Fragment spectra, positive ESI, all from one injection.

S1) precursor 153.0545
81.065   2;
91.055   2 C7H7+ (loss of CH2O3);
93.033   23 C6H5O+ (loss of C2H4O2);
94.038   2;
94.891   1;
95.048   6 C6H7O+ (loss of C2H2O2);
98.970   3;
103.035   3;
107.086   5;
111.037   2;
111.079   2;
112.083   2;
115.056   2;
119.004   1;
123.039   2;
125.017   2;
125.060   23 C7H9O2+ (loss of CO);
125.097   2;
126.090   2;
131.038   2;
134.047   3;
136.084   1;
140.040   4;
141.024   2;
143.046   3;
148.033   2;
150.054   5;
153.054   100 precursor
Result: Ion formula C8H9O3+; adduct and structure open. It comes off at 2.1 min.
Chance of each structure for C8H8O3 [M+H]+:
- Vanillin, COc1cc(C=O)ccc1O (0.10)
- methyl 2-formylcyclopenta-2,4-diene-1-carboxylate, COC(=O)C1C=CC=C1C=O (0.04)
- 4-methoxy-3-methylcyclohexa-3,5-diene-1,2-dione, COC1=C(C)C(=O)C(=O)C=C1 (0.04)
- something else (0.82)

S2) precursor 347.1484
165.071   6;
181.074   5;
183.080   11 C13H11O+;
189.072   5;
199.078   5;
209.099   5;
211.075   100 C14H11O2+;
212.078   15;
223.113   5;
225.090   12 C15H13O2+;
226.097   6;
233.091   4;
235.060   4 C12H11O5+;
236.078   4;
249.085   4;
251.106   24 C17H15O2+ (loss of C2H8O4);
253.085   19 C16H13O3+ (loss of C3H10O3);
254.090   5;
265.127   6;
267.101   5 C17H15O3+ (loss of C2H8O3);
269.111   9;
271.094   5;
275.105   18 C19H15O2+ (loss of H8O4);
293.117   20 C19H17O3+ (loss of 3 H2O);
301.103   9;
311.127   46 C19H19O4+ (loss of 2 H2O);
312.128   9;
329.141   6
Result: C19H23O6+; most likely C19H22O6 as [M+H]+. No structure assigned. It comes off at 2.3 min.
Chance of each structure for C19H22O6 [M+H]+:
- Oc1ccc2cc1-c1cc(ccc1O)CC(O)C(O)CC(O)C(O)C2 (0.35)
- Oc1ccc2cc1-c1cc(ccc1O)CC(O)C(O)C(O)CC(O)C2 (0.11)
- something else (0.54)

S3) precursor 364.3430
83.085   7 C6H11+;
85.101   15 C6H13+;
86.108   3;
89.059   40;
99.116   3;
100.122   3;
107.057   3;
107.074   7;
111.055   4;
113.134   6;
129.064   7;
133.085   34;
135.086   4;
151.097   100 C6H15O4+;
152.098   3;
184.124   3;
197.198   3;
197.228   7;
202.140   3;
211.117   4;
222.188   3;
223.135   3;
242.256   4;
258.014   3;
285.276   5;
303.289   3;
347.316   93 C20H43O4+ (loss of NH3);
348.319   18
Result: C20H46NO4+; most likely C20H42O4 as [M+NH4]+. No structure assigned. Likely class: Organooxygen compounds. It comes off at 7.2 min.
Chance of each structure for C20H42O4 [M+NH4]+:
- 2-[2-(2-tetradecoxyethoxy)ethoxy]ethanol, CCCCCCCCCCCCCCOCCOCCOCCO (0.47)
- something else (0.53)

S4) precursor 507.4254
83.085   4;
85.102   8 C6H13+;
89.060   100;
97.102   5;
111.121   6;
125.130   4;
127.148   9 C9H19+;
133.086   83;
135.096   6;
141.163   9 C10H21+;
159.068   5;
167.180   5;
177.113   51;
178.118   5;
221.136   4;
225.258   5;
255.173   7;
269.284   6 C18H37O+;
283.178   53;
284.172   5;
311.291   7;
313.312   7;
357.339   11;
358.348   5;
419.375   5;
504.350   5;
505.362   4;
507.426   65
Result: C28H59O7+; most likely C28H58O7 as [M+H]+. No structure assigned. Likely class: Organooxygen compounds. It comes off at 7.8 min.
Chance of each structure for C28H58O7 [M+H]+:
- CCCCCCCCCCCCCCCCOCCOCCOCCOCCOCCOCCO (0.38)
- something else (0.62)
